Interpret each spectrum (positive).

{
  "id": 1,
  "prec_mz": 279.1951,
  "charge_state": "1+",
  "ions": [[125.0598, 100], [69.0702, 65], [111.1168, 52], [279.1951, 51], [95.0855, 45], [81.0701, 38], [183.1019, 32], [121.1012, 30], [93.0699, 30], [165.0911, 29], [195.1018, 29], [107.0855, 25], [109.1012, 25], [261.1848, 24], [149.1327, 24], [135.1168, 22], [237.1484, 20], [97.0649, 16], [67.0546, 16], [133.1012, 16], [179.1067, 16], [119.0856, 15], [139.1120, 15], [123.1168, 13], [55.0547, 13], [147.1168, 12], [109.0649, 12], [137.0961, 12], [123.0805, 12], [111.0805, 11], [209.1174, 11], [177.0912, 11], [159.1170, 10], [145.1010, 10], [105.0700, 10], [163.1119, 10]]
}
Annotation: The ion is C17H27O3+. Estimated probability 1.00. It comes off at 221 s.
Peak formulas, by exact mass: 279.1951: C17H27O3+ (precursor) | 261.1848: C17H25O2+ loss of H2O | 237.1484: C14H21O3+ loss of C3H6 | 209.1174: C12H17O3+ loss of C5H10 | 195.1018: C11H15O3+ loss of C6H12 | 183.1019: C10H15O3+ loss of C7H12 | 179.1067: C11H15O2+ | 177.0912: C11H13O2+ | 165.0911: C10H13O2+ | 163.1119: C11H15O+ | 159.1170: C12H15+ | 149.1327: C11H17+ | 147.1168: C11H15+ | 145.1010: C11H13+ | 139.1120: C9H15O+ | 137.0961: C9H13O+ | 135.1168: C10H15+ | 133.1012: C10H13+ | 125.0598: C7H9O2+ | 123.1168: C9H15+ | 123.0805: C8H11O+ | 121.1012: C9H13+ | 119.0856: C9H11+ | 111.1168: C8H15+ | 111.0805: C7H11O+ | 109.1012: C8H13+ | 109.0649: C7H9O+ | 107.0855: C8H11+ | 105.0700: C8H9+ | 97.0649: C6H9O+ | 95.0855: C7H11+ | 93.0699: C7H9+ | 81.0701: C6H9+ | 69.0702: C5H9+ | 67.0546: C5H7+ | 55.0547: C4H7+

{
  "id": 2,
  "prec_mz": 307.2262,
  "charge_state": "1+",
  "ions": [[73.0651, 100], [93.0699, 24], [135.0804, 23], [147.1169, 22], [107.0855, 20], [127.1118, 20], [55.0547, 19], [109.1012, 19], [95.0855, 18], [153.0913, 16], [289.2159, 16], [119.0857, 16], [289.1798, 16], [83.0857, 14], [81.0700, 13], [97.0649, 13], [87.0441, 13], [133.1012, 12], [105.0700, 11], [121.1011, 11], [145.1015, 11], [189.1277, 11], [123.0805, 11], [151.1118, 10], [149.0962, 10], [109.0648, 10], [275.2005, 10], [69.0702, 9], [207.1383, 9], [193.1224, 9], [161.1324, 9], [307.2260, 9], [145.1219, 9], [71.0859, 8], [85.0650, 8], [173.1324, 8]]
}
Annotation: The ion is C19H31O3+. Estimated probability 1.00. It comes off at 222 s.
Peak formulas, by exact mass: 307.2260: C19H31O3+ (precursor) | 289.2159: C19H29O2+ loss of H2O | 275.2005: C18H27O2+ loss of CH4O | 207.1383: C13H19O2+ | 193.1224: C12H17O2+ | 189.1277: C13H17O+ | 173.1324: C13H17+ | 161.1324: C12H17+ | 153.0913: C9H13O2+ | 151.1118: C10H15O+ | 149.0962: C10H13O+ | 147.1169: C11H15+ | 145.1219: C8H17O2+ | 145.1015: C11H13+ | 135.0804: C9H11O+ | 133.1012: C10H13+ | 127.1118: C8H15O+ | 123.0805: C8H11O+ | 121.1011: C9H13+ | 119.0857: C9H11+ | 109.1012: C8H13+ | 109.0648: C7H9O+ | 107.0855: C8H11+ | 105.0700: C8H9+ | 97.0649: C6H9O+ | 95.0855: C7H11+ | 93.0699: C7H9+ | 87.0441: C4H7O2+ | 85.0650: C5H9O+ | 83.0857: C6H11+ | 81.0700: C6H9+ | 73.0651: C4H9O+ | 71.0859: C5H11+ | 69.0702: C5H9+ | 55.0547: C4H7+

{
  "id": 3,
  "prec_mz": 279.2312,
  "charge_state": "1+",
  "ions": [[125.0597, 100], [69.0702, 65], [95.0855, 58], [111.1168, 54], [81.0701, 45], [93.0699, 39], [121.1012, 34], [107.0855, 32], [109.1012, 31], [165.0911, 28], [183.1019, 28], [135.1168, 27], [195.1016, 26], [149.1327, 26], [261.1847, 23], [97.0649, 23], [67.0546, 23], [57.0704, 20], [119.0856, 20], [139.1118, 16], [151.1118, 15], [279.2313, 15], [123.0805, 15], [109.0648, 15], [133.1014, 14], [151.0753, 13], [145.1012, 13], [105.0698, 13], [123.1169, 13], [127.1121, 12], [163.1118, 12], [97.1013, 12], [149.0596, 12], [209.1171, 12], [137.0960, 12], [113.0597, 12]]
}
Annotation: The ion is C18H31O2+. Estimated probability 1.00. It comes off at 220 s.
Peak formulas, by exact mass: 279.2313: C18H31O2+ (precursor) | 165.0911: C10H13O2+ | 163.1118: C11H15O+ | 151.1118: C10H15O+ | 151.0753: C9H11O2+ | 149.1327: C11H17+ | 145.1012: C11H13+ | 139.1118: C9H15O+ | 137.0960: C9H13O+ | 135.1168: C10H15+ | 133.1014: C10H13+ | 127.1121: C8H15O+ | 125.0597: C7H9O2+ | 123.1169: C9H15+ | 123.0805: C8H11O+ | 121.1012: C9H13+ | 119.0856: C9H11+ | 113.0597: C6H9O2+ | 111.1168: C8H15+ | 109.1012: C8H13+ | 109.0648: C7H9O+ | 107.0855: C8H11+ | 105.0698: C8H9+ | 97.1013: C7H13+ | 97.0649: C6H9O+ | 95.0855: C7H11+ | 93.0699: C7H9+ | 81.0701: C6H9+ | 69.0702: C5H9+ | 67.0546: C5H7+ | 57.0704: C4H9+

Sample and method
Source given for the study: environmental samples
Instrument: Q Exactive
Preparation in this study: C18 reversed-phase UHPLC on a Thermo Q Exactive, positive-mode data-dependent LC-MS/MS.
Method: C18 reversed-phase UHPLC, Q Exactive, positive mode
Title: EMP 500 Metabolomics
